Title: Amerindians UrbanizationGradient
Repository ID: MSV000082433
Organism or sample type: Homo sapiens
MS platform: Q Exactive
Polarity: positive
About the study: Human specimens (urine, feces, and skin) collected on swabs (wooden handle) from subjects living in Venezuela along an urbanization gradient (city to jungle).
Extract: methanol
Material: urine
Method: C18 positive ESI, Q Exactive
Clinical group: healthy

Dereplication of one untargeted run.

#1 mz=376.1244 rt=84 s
≤ 10 %: 85.029 [C4H5O2+], 105.034 [C7H5O+], 137.060 [C8H9O2+], 141.018 [C6H5O4+], 165.091 [C10H13O2+], 171.033, 189.044, 233.034, 254.034. > 10 %: 111.044 [C6H7O2+], 139.076 [C8H11O2+], 165.055 [C9H9O3+], 183.065 [C9H11O4+], 215.023.
-> C15H22NO10+; most likely C15H18O10 as [M+NH4]+. No structure assigned. (p = 0.95)

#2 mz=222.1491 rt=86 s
≤ 10 %: 55.055 [C4H7+], 58.066 [C3H8N+], 81.070 [C6H9+], 83.086 [C6H11+], 91.054 [C7H7+], 95.049 [C6H7O+], 95.086 [C7H11+], 97.101 [C7H13+], 104.053, 106.037, 107.086 [C8H11+], 119.049 [C8H7O+], 119.086 [C9H11+], 128.071 [C6H10NO2+ (loss of C7H10)], 147.044, 163.039, 163.075 [C10H11O2+ (loss of C3H9N)], 174.076, 178.123 [C11H16NO+ (loss of C2H4O)], 180.065, 181.072. > 10 %: 80.050 [C5H6N+], 105.034 [C7H5O+], 222.149 [C13H20NO2+ precursor].
-> Ion formula C13H20NO2+; adduct and structure open. (p = 0.99).
Structure candidates for C13H20NO2 [M]+, most likely first: 8-pyridin-1-ium-1-yloctanoic acid, O=C(O)CCCCCCC[n+]1ccccc1, p=33%; none of these, p=67%

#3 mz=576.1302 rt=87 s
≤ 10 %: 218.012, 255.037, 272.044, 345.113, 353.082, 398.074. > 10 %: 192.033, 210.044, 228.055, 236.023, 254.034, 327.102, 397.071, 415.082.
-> No annotation.

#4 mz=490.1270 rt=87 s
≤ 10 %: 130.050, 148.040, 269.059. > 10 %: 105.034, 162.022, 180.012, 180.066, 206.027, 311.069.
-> No confident match or formula.

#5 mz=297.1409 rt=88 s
≤ 10 %: 60.081 [C3H10N+], 81.070 [C6H9+], 84.045 [C4H6NO+], 84.081 [C5H10N+], 99.081 [C6H11O+], 105.034 [C7H5O+], 107.049 [C7H7O+], 120.081 [C8H10N+], 121.084, 123.053 [C4H8N2NaO+], 155.071 [C8H11O3+], 166.086 [C9H12NO2+], 167.090, 194.042 [C7H9NNaO4+], 195.038 [C6H8N2NaO4+], 211.067, 252.120 [C11H19NNaO4+ (loss of CH3NO)], 255.134 [C12H19N2O4+ (loss of H3NaO)], 262.105. > 10 %: 85.029 [C4H5O2+], 151.048 [C5H8N2NaO2+], 152.032 [C5H7NNaO3+], 169.059 [C5H10N2NaO3+], 181.072, 192.102 [C11H14NO2+], 279.129, 280.115 [C12H19NNaO5+ (loss of NH3)], 297.142 [C12H22N2NaO5+ precursor].
-> C12H22N2NaO5+; most likely C12H22N2O5 as [M+Na]+. No structure assigned. Class: Carboxylic acids and derivatives. (p = 0.93).
Structure candidates for C12H22N2O5 [M+Na]+, most likely first: N(2)-(3-hydroxy-3-methylhexanoyl)-glutamine, CCCC(C)(O)CC(=O)NC(CCC(N)=O)C(=O)O, p=7%; 5-amino-2-(3-hydroxyheptanoylamino)-5-oxopentanoic acid, CCCCC(O)CC(=O)NC(CCC(N)=O)C(=O)O (in silico), p=3%; none of these, p=90%
